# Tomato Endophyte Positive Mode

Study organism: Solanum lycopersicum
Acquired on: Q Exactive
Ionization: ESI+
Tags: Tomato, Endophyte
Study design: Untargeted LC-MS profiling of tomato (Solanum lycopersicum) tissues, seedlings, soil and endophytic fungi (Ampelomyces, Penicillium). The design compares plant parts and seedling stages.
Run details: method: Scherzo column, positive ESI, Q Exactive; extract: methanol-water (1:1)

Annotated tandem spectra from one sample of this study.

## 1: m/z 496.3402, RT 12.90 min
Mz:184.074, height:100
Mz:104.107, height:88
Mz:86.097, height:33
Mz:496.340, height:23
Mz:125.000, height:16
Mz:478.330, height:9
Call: [M+H]+ of LPC 16:0, C24H50NO7P (rule-based lipid annotation). Branching and the place of the chain on the backbone are not determined.
Peaks:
- 496.340 = precursor
- 478.330 = C24H49NO6P+ (H2O lost)
- 184.074 = C5H15NO4P+
- 125.000 = C2H6O4P+
- 104.107 = C5H14NO+
- 86.097 = C5H12N+

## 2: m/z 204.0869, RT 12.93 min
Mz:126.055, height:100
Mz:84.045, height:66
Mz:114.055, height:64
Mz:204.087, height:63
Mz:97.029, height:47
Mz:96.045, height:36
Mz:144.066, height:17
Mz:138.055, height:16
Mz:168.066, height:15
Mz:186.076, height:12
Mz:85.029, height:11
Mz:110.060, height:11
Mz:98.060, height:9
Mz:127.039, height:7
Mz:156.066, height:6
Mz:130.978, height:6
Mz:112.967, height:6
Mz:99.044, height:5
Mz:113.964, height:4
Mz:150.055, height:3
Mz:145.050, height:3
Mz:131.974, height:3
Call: The ion is C8H14NO5+. Class: Organooxygen compounds.
Peaks:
- 204.087 = precursor
- 186.076 = C8H12NO4+ (H2O lost)
- 168.066 = C8H10NO3+ (2 H2O lost)
- 156.066 = C7H10NO3+ (CH4O2 lost)
- 144.066 = C6H10NO3+ (C2H4O2 lost)
- 138.055 = C7H8NO2+ (CH6O3 lost)
- 127.039 = C6H7O3+ (C2H7NO2 lost)
- 126.055 = C6H8NO2+ (C2H6O3 lost)
- 114.055 = C5H8NO2+ (C3H6O3 lost)
- 110.060 = C6H8NO+ (C2H6O4 lost)
- 99.044 = C5H7O2+ (C3H7NO3 lost)
- 98.060 = C5H8NO+ (C3H6O4 lost)
- 97.029 = C5H5O2+ (C3H9NO3 lost)
- 96.045 = C5H6NO+ (C3H8O4 lost)
- 85.029 = C4H5O2+ (C4H9NO3 lost)
- 84.045 = C4H6NO+ (C4H8O4 lost)

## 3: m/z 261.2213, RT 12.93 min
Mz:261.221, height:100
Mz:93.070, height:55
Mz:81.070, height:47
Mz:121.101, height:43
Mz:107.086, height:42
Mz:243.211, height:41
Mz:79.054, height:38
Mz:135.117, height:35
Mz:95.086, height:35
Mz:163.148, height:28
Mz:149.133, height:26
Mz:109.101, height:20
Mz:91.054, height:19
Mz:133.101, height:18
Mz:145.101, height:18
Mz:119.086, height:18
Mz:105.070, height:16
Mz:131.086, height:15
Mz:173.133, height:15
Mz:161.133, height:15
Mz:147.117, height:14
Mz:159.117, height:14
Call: The ion is C18H29O+. Class: Fatty Acyls.
Peaks:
- 261.221 = precursor
- 243.211 = C18H27+ (H2O lost)
- 173.133 = C13H17+ (C5H12O lost)
- 163.148 = C12H19+ (C6H10O lost)
- 161.133 = C12H17+ (C6H12O lost)
- 159.117 = C12H15+ (C6H14O lost)
- 149.133 = C11H17+ (C7H12O lost)
- 147.117 = C11H15+ (C7H14O lost)
- 145.101 = C11H13+ (C7H16O lost)
- 135.117 = C10H15+ (C8H14O lost)
- 133.101 = C10H13+ (C8H16O lost)
- 131.086 = C10H11+ (C8H18O lost)
- 121.101 = C9H13+ (C9H16O lost)
- 119.086 = C9H11+ (C9H18O lost)
- 109.101 = C8H13+ (C10H16O lost)
- 107.086 = C8H11+ (C10H18O lost)
- 105.070 = C8H9+ (C10H20O lost)
- 95.086 = C7H11+ (C11H18O lost)
- 93.070 = C7H9+ (C11H20O lost)
- 91.054 = C7H7+ (C11H22O lost)
- 81.070 = C6H9+ (C12H20O lost)
- 79.054 = C6H7+ (C12H22O lost)

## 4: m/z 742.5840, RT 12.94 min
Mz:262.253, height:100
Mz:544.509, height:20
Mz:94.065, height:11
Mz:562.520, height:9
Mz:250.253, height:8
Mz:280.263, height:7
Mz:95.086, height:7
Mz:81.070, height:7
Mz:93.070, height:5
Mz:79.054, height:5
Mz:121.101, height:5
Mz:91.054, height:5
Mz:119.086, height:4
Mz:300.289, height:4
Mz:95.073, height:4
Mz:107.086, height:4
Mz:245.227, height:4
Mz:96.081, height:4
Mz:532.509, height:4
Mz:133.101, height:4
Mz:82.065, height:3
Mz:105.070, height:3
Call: C42H80NO9+; most likely C42H79NO9 as [M+H]+. No structure assigned. Class: Sphingolipids.
Peaks:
- 562.520 = C36H68NO3+ (C6H12O6 lost)
- 544.509 = C36H66NO2+ (C6H14O7 lost)
- 300.289 = C18H38NO2+
- 280.263 = C18H34NO+
- 262.253 = C18H32N+
- 250.253 = C17H32N+
- 121.101 = C9H13+
- 119.086 = C9H11+
- 95.086 = C7H11+
- 94.065 = C6H8N+
- 93.070 = C7H9+
- 91.054 = C7H7+
- 81.070 = C6H9+
- 79.054 = C6H7+

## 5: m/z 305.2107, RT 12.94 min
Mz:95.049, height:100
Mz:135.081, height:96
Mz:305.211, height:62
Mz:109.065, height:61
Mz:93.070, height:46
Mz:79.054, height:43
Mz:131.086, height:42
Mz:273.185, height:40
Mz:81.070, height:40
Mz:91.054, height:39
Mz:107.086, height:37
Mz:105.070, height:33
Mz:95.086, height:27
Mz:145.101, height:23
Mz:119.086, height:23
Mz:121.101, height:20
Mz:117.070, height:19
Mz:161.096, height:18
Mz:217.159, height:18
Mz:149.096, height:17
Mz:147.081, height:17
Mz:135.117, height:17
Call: The ion is C19H29O3+.
Possible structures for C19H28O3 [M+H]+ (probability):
- CCC#CCC1C(=O)C=CC1CCCCCCCC(=O)OC (0.10)
- methyl 12-hexa-1,3-dienoxydodeca-6,9,11-trienoate, CCC=CC=COC=CC=CCC=CCCCCC(=O)OC (0.04)
- not listed (0.86)
Peaks:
- 305.211 = precursor
- 273.185 = C18H25O2+ (CH4O lost)
- 217.159 = C15H21O+ (C4H8O2 lost)
- 161.096 = C11H13O+ (C8H16O2 lost)
- 149.096 = C10H13O+ (C9H16O2 lost)
- 147.081 = C10H11O+ (C9H18O2 lost)
- 145.101 = C11H13+ (C8H16O3 lost)
- 135.117 = C10H15+ (C9H14O3 lost)
- 135.081 = C9H11O+ (C10H18O2 lost)
- 131.086 = C10H11+ (C9H18O3 lost)
- 121.101 = C9H13+ (C10H16O3 lost)
- 119.086 = C9H11+ (C10H18O3 lost)
- 117.070 = C9H9+ (C10H20O3 lost)
- 109.065 = C7H9O+ (C12H20O2 lost)
- 107.086 = C8H11+ (C11H18O3 lost)
- 105.070 = C8H9+
- 95.086 = C7H11+
- 95.049 = C6H7O+
- 93.070 = C7H9+
- 91.054 = C7H7+
- 81.070 = C6H9+
- 79.054 = C6H7+

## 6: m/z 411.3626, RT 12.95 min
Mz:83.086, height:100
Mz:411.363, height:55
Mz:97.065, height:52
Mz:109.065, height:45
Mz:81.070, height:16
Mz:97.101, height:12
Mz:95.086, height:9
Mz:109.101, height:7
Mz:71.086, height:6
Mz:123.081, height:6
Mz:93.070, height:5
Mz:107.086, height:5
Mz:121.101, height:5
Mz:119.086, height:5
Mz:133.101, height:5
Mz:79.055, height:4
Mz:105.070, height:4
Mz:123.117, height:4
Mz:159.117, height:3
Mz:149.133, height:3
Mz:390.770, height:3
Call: C29H47O+; most likely C29H46O as [M+H]+. No structure assigned. Class: Steroids and steroid derivatives.
Possible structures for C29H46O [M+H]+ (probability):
- Stigmasta-4,22-dien-3-one, CCC(C=CC(C)C1CCC2C3CCC4=CC(=O)CCC4(C)C3CCC12C)C(C)C (0.49)
- C=C(C)C(C)(C)CCC(C)C1CCC2C3CCC4=CC(=O)CCC4(C)C3CCC12C (0.04)
- CCC(=CCC(C)C)C(C)C1CCC2C3CCC4=CC(=O)CCC4(C)C3CCC12C (0.04)
- not listed (0.43)
Peaks:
- 411.363 = precursor
- 133.101 = C10H13+
- 123.081 = C8H11O+
- 121.101 = C9H13+
- 119.086 = C9H11+
- 109.101 = C8H13+
- 109.065 = C7H9O+
- 107.086 = C8H11+
- 105.070 = C8H9+
- 97.101 = C7H13+
- 97.065 = C6H9O+
- 95.086 = C7H11+
- 93.070 = C7H9+
- 83.086 = C6H11+
- 81.070 = C6H9+
- 79.055 = C6H7+
- 71.086 = C5H11+

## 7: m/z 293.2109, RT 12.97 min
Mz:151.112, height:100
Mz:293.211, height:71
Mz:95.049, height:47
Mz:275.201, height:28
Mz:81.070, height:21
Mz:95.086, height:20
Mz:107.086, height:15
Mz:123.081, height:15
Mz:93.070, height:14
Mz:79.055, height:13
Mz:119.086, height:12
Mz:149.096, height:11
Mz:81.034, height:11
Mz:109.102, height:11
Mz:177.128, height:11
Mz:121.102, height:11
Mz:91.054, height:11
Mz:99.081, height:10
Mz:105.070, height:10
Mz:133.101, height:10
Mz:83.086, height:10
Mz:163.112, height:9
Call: The ion is C18H29O3+.
Peaks:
- 293.211 = precursor
- 275.201 = C18H27O2+ (H2O lost)
- 177.128 = C12H17O+ (C6H12O2 lost)
- 163.112 = C11H15O+ (C7H14O2 lost)
- 151.112 = C10H15O+ (C8H14O2 lost)
- 149.096 = C10H13O+ (C8H16O2 lost)
- 133.101 = C10H13+ (C8H16O3 lost)
- 123.081 = C8H11O+ (C10H18O2 lost)
- 121.102 = C9H13+ (C9H16O3 lost)
- 119.086 = C9H11+ (C9H18O3 lost)
- 109.102 = C8H13+ (C10H16O3 lost)
- 107.086 = C8H11+ (C10H18O3 lost)
- 105.070 = C8H9+ (C10H20O3 lost)
- 99.081 = C6H11O+ (C12H18O2 lost)
- 95.086 = C7H11+ (C11H18O3 lost)
- 95.049 = C6H7O+ (C12H22O2 lost)
- 93.070 = C7H9+
- 91.054 = C7H7+
- 83.086 = C6H11+
- 81.070 = C6H9+
- 81.034 = C5H5O+
- 79.055 = C6H7+

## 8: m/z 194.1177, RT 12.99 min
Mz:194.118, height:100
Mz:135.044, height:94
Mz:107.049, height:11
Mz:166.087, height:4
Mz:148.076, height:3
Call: The ion is C11H16NO2+.
Peaks:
- 194.118 = precursor
- 166.087 = C9H12NO2+ (C2H4 lost)
- 135.044 = C8H7O2+ (C3H9N lost)
- 107.049 = C7H7O+ (C4H9NO lost)

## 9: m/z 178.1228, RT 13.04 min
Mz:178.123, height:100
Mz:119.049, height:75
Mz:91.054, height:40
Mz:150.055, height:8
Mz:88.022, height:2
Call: The ion is C11H16NO+.
Possible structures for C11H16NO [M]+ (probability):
- [(E)-2-(4-hydroxyphenyl)ethenyl]-trimethylazanium, C[N+](C)(C)C=Cc1ccc(O)cc1 (0.12)
- trimethyl(phenacyl)azanium, C[N+](C)(C)CC(=O)c1ccccc1 (0.10)
- trimethyl-(4-methylbenzoyl)azanium, Cc1ccc(C(=O)[N+](C)(C)C)cc1 (0.06)
- (2-formylphenyl)methyl-trimethylazanium, C[N+](C)(C)Cc1ccccc1C=O (0.05)
- not listed (0.67)
Peaks:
- 178.123 = precursor
- 119.049 = C8H7O+ (C3H9N lost)
- 91.054 = C7H7+ (C4H9NO lost)

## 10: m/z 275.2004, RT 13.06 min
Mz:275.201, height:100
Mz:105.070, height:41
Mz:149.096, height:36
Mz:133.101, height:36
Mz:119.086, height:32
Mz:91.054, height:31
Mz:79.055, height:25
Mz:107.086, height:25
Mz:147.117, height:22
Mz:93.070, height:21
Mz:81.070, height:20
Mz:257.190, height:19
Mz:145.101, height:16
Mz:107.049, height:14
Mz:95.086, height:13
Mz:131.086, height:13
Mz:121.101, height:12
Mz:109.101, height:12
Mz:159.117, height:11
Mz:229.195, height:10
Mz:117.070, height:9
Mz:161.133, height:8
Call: The ion is C18H27O2+. Class: Fatty Acyls.
Peaks:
- 275.201 = precursor
- 257.190 = C18H25O+ (H2O lost)
- 229.195 = C17H25+ (CH2O2 lost)
- 161.133 = C12H17+ (C6H10O2 lost)
- 159.117 = C12H15+ (C6H12O2 lost)
- 149.096 = C10H13O+ (C8H14O lost)
- 147.117 = C11H15+ (C7H12O2 lost)
- 145.101 = C11H13+ (C7H14O2 lost)
- 133.101 = C10H13+ (C8H14O2 lost)
- 131.086 = C10H11+ (C8H16O2 lost)
- 121.101 = C9H13+ (C9H14O2 lost)
- 119.086 = C9H11+ (C9H16O2 lost)
- 117.070 = C9H9+ (C9H18O2 lost)
- 109.101 = C8H13+ (C10H14O2 lost)
- 107.086 = C8H11+ (C10H16O2 lost)
- 107.049 = C7H7O+ (C11H20O lost)
- 105.070 = C8H9+ (C10H18O2 lost)
- 95.086 = C7H11+ (C11H16O2 lost)
- 93.070 = C7H9+ (C11H18O2 lost)
- 91.054 = C7H7+ (C11H20O2 lost)
- 81.070 = C6H9+ (C12H18O2 lost)
- 79.055 = C6H7+ (C12H20O2 lost)

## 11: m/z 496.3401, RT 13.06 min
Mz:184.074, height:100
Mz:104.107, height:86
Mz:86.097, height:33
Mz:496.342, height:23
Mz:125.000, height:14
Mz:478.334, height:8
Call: Level 3: LPC 16:0 | C24H50NO7P | [M+H]+.
Peaks:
- 496.342 = precursor
- 184.074 = C5H15NO4P+
- 125.000 = C2H6O4P+
- 104.107 = C5H14NO+
- 86.097 = C5H12N+

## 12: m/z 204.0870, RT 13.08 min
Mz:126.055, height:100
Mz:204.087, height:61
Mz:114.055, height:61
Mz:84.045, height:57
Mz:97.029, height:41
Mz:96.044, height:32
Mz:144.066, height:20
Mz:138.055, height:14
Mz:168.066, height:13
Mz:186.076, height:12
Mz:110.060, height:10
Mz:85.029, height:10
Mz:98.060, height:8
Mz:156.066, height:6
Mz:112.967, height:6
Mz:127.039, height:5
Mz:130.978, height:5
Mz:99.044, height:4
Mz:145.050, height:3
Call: The ion is C8H14NO5+. Class: Organooxygen compounds.
Peaks:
- 204.087 = precursor
- 186.076 = C8H12NO4+ (H2O lost)
- 168.066 = C8H10NO3+ (2 H2O lost)
- 156.066 = C7H10NO3+ (CH4O2 lost)
- 144.066 = C6H10NO3+ (C2H4O2 lost)
- 138.055 = C7H8NO2+ (CH6O3 lost)
- 127.039 = C6H7O3+ (C2H7NO2 lost)
- 126.055 = C6H8NO2+ (C2H6O3 lost)
- 114.055 = C5H8NO2+ (C3H6O3 lost)
- 110.060 = C6H8NO+ (C2H6O4 lost)
- 99.044 = C5H7O2+ (C3H7NO3 lost)
- 98.060 = C5H8NO+ (C3H6O4 lost)
- 97.029 = C5H5O2+ (C3H9NO3 lost)
- 96.044 = C5H6NO+ (C3H8O4 lost)
- 85.029 = C4H5O2+ (C4H9NO3 lost)
- 84.045 = C4H6NO+ (C4H8O4 lost)

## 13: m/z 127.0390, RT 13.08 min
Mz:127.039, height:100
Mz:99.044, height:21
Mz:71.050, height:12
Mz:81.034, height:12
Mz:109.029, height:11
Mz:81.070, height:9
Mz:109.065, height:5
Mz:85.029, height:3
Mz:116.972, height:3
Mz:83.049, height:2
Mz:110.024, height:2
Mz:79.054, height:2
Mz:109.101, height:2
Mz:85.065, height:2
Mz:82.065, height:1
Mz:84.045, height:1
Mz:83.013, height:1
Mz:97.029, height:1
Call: The ion is C6H7O3+.
Peaks:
- 127.039 = precursor
- 109.029 = C6H5O2+ (H2O lost)
- 99.044 = C5H7O2+ (CO lost)
- 85.029 = C4H5O2+ (C2H2O lost)
- 83.049 = C5H7O+ (CO2 lost)
- 81.034 = C5H5O+ (CH2O2 lost)
- 71.050 = C4H7O+ (C2O2 lost)

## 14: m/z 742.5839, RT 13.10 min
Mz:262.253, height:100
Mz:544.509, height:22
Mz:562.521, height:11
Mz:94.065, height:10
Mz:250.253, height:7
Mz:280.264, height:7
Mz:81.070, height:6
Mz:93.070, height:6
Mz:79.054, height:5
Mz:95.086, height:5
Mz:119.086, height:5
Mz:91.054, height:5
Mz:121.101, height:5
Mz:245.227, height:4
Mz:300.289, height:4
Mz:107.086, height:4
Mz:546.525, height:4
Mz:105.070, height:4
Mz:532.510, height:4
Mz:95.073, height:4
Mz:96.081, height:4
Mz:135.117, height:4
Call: C42H80NO9+; most likely C42H79NO9 as [M+H]+. No structure assigned. Class: Sphingolipids.
Peaks:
- 562.521 = C36H68NO3+ (C6H12O6 lost)
- 544.509 = C36H66NO2+ (C6H14O7 lost)
- 300.289 = C18H38NO2+
- 280.264 = C18H34NO+
- 262.253 = C18H32N+
- 250.253 = C17H32N+
- 245.227 = C18H29+
- 121.101 = C9H13+
- 119.086 = C9H11+
- 95.086 = C7H11+
- 94.065 = C6H8N+
- 93.070 = C7H9+
- 91.054 = C7H7+
- 81.070 = C6H9+
- 79.054 = C6H7+

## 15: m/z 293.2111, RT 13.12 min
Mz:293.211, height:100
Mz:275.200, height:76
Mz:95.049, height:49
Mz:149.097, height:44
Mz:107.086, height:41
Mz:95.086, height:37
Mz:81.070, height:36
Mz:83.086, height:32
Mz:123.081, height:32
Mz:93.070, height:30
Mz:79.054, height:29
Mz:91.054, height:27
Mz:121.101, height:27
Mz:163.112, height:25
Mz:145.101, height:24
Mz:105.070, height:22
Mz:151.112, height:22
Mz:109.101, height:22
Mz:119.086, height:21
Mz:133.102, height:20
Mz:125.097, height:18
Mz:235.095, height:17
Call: The ion is C18H29O3+.
Peaks:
- 293.211 = precursor
- 275.200 = C18H27O2+ (H2O lost)
- 163.112 = C11H15O+ (C7H14O2 lost)
- 151.112 = C10H15O+ (C8H14O2 lost)
- 149.097 = C10H13O+ (C8H16O2 lost)
- 145.101 = C11H13+ (C7H16O3 lost)
- 133.102 = C10H13+ (C8H16O3 lost)
- 125.097 = C8H13O+ (C10H16O2 lost)
- 123.081 = C8H11O+ (C10H18O2 lost)
- 121.101 = C9H13+ (C9H16O3 lost)
- 119.086 = C9H11+ (C9H18O3 lost)
- 109.101 = C8H13+ (C10H16O3 lost)
- 107.086 = C8H11+ (C10H18O3 lost)
- 105.070 = C8H9+ (C10H20O3 lost)
- 95.086 = C7H11+ (C11H18O3 lost)
- 95.049 = C6H7O+ (C12H22O2 lost)
- 93.070 = C7H9+
- 91.054 = C7H7+
- 83.086 = C6H11+
- 81.070 = C6H9+
- 79.054 = C6H7+

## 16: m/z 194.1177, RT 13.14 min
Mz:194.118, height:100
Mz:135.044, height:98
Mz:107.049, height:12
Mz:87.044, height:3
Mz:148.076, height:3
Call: The ion is C11H16NO2+.
Peaks:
- 194.118 = precursor
- 135.044 = C8H7O2+ (C3H9N lost)
- 107.049 = C7H7O+ (C4H9NO lost)

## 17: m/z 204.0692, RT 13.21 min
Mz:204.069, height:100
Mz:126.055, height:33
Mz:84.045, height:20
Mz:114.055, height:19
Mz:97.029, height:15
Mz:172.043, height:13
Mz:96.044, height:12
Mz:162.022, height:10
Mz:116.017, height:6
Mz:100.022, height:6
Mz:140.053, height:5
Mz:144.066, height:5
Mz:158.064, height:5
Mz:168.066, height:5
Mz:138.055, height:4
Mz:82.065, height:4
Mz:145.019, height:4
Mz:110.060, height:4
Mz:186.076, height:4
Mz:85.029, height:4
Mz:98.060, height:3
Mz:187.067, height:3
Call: The ion is C8H14NO3S+.
Peaks:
- 204.069 = precursor
- 172.043 = C7H10NO2S+ (CH4O lost)
- 168.066 = C8H10NO3+ (H4S lost)
- 162.022 = C5H8NO3S+ (C3H6 lost)
- 158.064 = C7H12NOS+ (CH2O2 lost)
- 144.066 = C6H10NO3+ (C2H4S lost)
- 140.053 = C7H10NS+ (CH2O2 + H2O lost)
- 138.055 = C7H8NO2+ (CH6OS lost)
- 126.055 = C6H8NO2+ (C2H6OS lost)
- 116.017 = C4H6NOS+ (C4H8O2 lost)
- 114.055 = C5H8NO2+ (C3H6OS lost)
- 110.060 = C6H8NO+ (C2H6O2S lost)
- 100.022 = C4H6NS+ (C4H8O3 lost)
- 98.060 = C5H8NO+ (C3H6O2S lost)
- 97.029 = C5H5O2+ (C3H9NOS lost)
- 96.044 = C5H6NO+ (C3H8O2S lost)
- 85.029 = C4H5O2+ (C4H9NOS lost)
- 84.045 = C4H6NO+ (C4H8O2S lost)
- 82.065 = C5H8N+ (C3H6O3S lost)

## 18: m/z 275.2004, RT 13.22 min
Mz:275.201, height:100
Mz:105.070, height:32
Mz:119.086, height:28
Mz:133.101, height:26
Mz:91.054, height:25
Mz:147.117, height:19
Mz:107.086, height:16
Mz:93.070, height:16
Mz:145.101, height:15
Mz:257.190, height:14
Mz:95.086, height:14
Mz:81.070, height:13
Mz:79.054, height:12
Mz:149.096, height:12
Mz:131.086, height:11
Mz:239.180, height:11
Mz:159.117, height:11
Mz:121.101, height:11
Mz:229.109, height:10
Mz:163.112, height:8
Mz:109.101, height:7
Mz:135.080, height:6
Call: The ion is C18H27O2+. Class: Fatty Acyls.
Peaks:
- 275.201 = precursor
- 257.190 = C18H25O+ (H2O lost)
- 239.180 = C18H23+ (2 H2O lost)
- 163.112 = C11H15O+ (C7H12O lost)
- 159.117 = C12H15+ (C6H12O2 lost)
- 149.096 = C10H13O+ (C8H14O lost)
- 147.117 = C11H15+ (C7H12O2 lost)
- 145.101 = C11H13+ (C7H14O2 lost)
- 135.080 = C9H11O+ (C9H16O lost)
- 133.101 = C10H13+ (C8H14O2 lost)
- 131.086 = C10H11+ (C8H16O2 lost)
- 121.101 = C9H13+ (C9H14O2 lost)
- 119.086 = C9H11+ (C9H16O2 lost)
- 109.101 = C8H13+ (C10H14O2 lost)
- 107.086 = C8H11+ (C10H16O2 lost)
- 105.070 = C8H9+ (C10H18O2 lost)
- 95.086 = C7H11+ (C11H16O2 lost)
- 93.070 = C7H9+ (C11H18O2 lost)
- 91.054 = C7H7+ (C11H20O2 lost)
- 81.070 = C6H9+ (C12H18O2 lost)
- 79.054 = C6H7+ (C12H20O2 lost)

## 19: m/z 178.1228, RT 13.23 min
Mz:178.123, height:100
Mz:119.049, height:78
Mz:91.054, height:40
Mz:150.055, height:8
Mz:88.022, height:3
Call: The ion is C11H16NO+.
Possible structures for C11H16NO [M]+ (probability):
- [(E)-2-(4-hydroxyphenyl)ethenyl]-trimethylazanium, C[N+](C)(C)C=Cc1ccc(O)cc1 (0.12)
- trimethyl(phenacyl)azanium, C[N+](C)(C)CC(=O)c1ccccc1 (0.10)
- trimethyl-(4-methylbenzoyl)azanium, Cc1ccc(C(=O)[N+](C)(C)C)cc1 (0.06)
- (2-formylphenyl)methyl-trimethylazanium, C[N+](C)(C)Cc1ccccc1C=O (0.05)
- not listed (0.67)
Peaks:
- 178.123 = precursor
- 119.049 = C8H7O+ (C3H9N lost)
- 91.054 = C7H7+ (C4H9NO lost)

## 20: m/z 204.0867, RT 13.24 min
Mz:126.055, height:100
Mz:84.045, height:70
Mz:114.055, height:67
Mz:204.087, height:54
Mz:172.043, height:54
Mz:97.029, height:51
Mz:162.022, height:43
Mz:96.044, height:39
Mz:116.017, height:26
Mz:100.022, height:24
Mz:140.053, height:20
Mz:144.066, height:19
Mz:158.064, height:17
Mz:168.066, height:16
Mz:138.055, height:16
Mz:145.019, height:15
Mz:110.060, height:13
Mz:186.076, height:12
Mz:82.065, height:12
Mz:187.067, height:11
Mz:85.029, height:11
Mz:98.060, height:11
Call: The ion is C8H14NO5+.
Peaks:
- 204.087 = precursor
- 186.076 = C8H12NO4+ (H2O lost)
- 168.066 = C8H10NO3+ (2 H2O lost)
- 144.066 = C6H10NO3+ (C2H4O2 lost)
- 138.055 = C7H8NO2+ (CH6O3 lost)
- 126.055 = C6H8NO2+ (C2H6O3 lost)
- 114.055 = C5H8NO2+ (C3H6O3 lost)
- 110.060 = C6H8NO+ (C2H6O4 lost)
- 98.060 = C5H8NO+ (C3H6O4 lost)
- 97.029 = C5H5O2+ (C3H9NO3 lost)
- 96.044 = C5H6NO+ (C3H8O4 lost)
- 85.029 = C4H5O2+ (C4H9NO3 lost)
- 84.045 = C4H6NO+ (C4H8O4 lost)
- 82.065 = C5H8N+ (C3H6O5 lost)

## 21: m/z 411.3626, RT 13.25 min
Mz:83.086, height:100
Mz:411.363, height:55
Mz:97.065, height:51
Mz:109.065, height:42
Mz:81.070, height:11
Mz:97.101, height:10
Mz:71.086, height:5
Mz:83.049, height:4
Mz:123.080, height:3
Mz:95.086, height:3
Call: The ion is C29H47O+. Class: Steroids and steroid derivatives.
Peaks:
- 411.363 = precursor
- 109.065 = C7H9O+
- 97.101 = C7H13+
- 97.065 = C6H9O+
- 83.086 = C6H11+
- 83.049 = C5H7O+
- 81.070 = C6H9+
- 71.086 = C5H11+

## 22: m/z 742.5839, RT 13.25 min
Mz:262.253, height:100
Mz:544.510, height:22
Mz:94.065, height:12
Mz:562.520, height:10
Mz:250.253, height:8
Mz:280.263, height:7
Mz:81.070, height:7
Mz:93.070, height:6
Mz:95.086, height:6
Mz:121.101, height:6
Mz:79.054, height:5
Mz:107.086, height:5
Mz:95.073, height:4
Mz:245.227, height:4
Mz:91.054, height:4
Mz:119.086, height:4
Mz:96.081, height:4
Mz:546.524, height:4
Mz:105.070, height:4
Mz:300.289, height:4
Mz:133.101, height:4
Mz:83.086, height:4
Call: C42H80NO9+; most likely C42H79NO9 as [M+H]+. No structure assigned. Class: Sphingolipids.
Peaks:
- 562.520 = C36H68NO3+ (C6H12O6 lost)
- 544.510 = C36H66NO2+ (C6H14O7 lost)
- 280.263 = C18H34NO+
- 262.253 = C18H32N+
- 250.253 = C17H32N+
- 245.227 = C18H29+
- 121.101 = C9H13+
- 119.086 = C9H11+
- 107.086 = C8H11+
- 96.081 = C6H10N+
- 95.086 = C7H11+
- 94.065 = C6H8N+
- 93.070 = C7H9+
- 91.054 = C7H7+
- 81.070 = C6H9+
- 79.054 = C6H7+

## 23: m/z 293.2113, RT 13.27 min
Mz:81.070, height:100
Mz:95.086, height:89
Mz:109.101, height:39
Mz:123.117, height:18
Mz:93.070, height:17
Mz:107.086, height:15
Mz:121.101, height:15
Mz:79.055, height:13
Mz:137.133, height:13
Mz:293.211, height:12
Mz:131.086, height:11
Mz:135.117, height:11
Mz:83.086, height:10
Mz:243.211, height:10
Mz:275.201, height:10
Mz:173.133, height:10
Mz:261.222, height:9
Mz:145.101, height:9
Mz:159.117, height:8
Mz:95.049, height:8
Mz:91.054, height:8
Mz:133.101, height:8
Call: The ion is C18H29O3+. Class: Fatty Acyls.
Peaks:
- 293.211 = precursor
- 275.201 = C18H27O2+ (H2O lost)
- 173.133 = C13H17+ (C5H12O3 lost)
- 159.117 = C12H15+ (C6H14O3 lost)
- 145.101 = C11H13+ (C7H16O3 lost)
- 137.133 = C10H17+ (C8H12O3 lost)
- 135.117 = C10H15+ (C8H14O3 lost)
- 133.101 = C10H13+ (C8H16O3 lost)
- 131.086 = C10H11+ (C8H18O3 lost)
- 123.117 = C9H15+ (C9H14O3 lost)
- 121.101 = C9H13+ (C9H16O3 lost)
- 109.101 = C8H13+ (C10H16O3 lost)
- 107.086 = C8H11+ (C10H18O3 lost)
- 95.086 = C7H11+ (C11H18O3 lost)
- 95.049 = C6H7O+ (C12H22O2 lost)
- 93.070 = C7H9+
- 91.054 = C7H7+
- 83.086 = C6H11+
- 81.070 = C6H9+
- 79.055 = C6H7+

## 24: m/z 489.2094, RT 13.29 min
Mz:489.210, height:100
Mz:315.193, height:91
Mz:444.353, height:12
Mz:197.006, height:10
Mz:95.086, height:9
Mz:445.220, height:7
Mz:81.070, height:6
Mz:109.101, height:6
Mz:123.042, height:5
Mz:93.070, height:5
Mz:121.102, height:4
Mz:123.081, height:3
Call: C24H34NaO9+; most likely C24H34O9 as [M+Na]+. No structure assigned.
Peaks:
- 489.210 = precursor
- 445.220 = C23H34NaO7+ (CO2 lost)
- 315.193 = C18H28NaO3+ (C6H6O6 lost)
- 197.006 = C6H6NaO6+
- 123.042 = C5H8NaO2+
- 121.102 = C9H13+
- 109.101 = C8H13+
- 95.086 = C7H11+
- 93.070 = C7H9+
- 81.070 = C6H9+

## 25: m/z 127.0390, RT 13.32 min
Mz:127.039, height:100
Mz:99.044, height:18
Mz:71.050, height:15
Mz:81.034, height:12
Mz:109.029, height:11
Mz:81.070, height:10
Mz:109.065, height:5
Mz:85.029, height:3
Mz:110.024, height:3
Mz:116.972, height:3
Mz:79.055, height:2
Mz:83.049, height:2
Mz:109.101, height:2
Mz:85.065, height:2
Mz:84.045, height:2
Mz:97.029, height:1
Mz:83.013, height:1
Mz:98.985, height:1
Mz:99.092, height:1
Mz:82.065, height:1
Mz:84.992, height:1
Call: The ion is C6H7O3+.
Peaks:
- 127.039 = precursor
- 109.029 = C6H5O2+ (H2O lost)
- 99.044 = C5H7O2+ (CO lost)
- 97.029 = C5H5O2+ (CH2O lost)
- 85.029 = C4H5O2+ (C2H2O lost)
- 83.049 = C5H7O+ (CO2 lost)
- 83.013 = C4H3O2+ (C2H4O lost)
- 81.034 = C5H5O+ (CH2O2 lost)
- 71.050 = C4H7O+ (C2O2 lost)
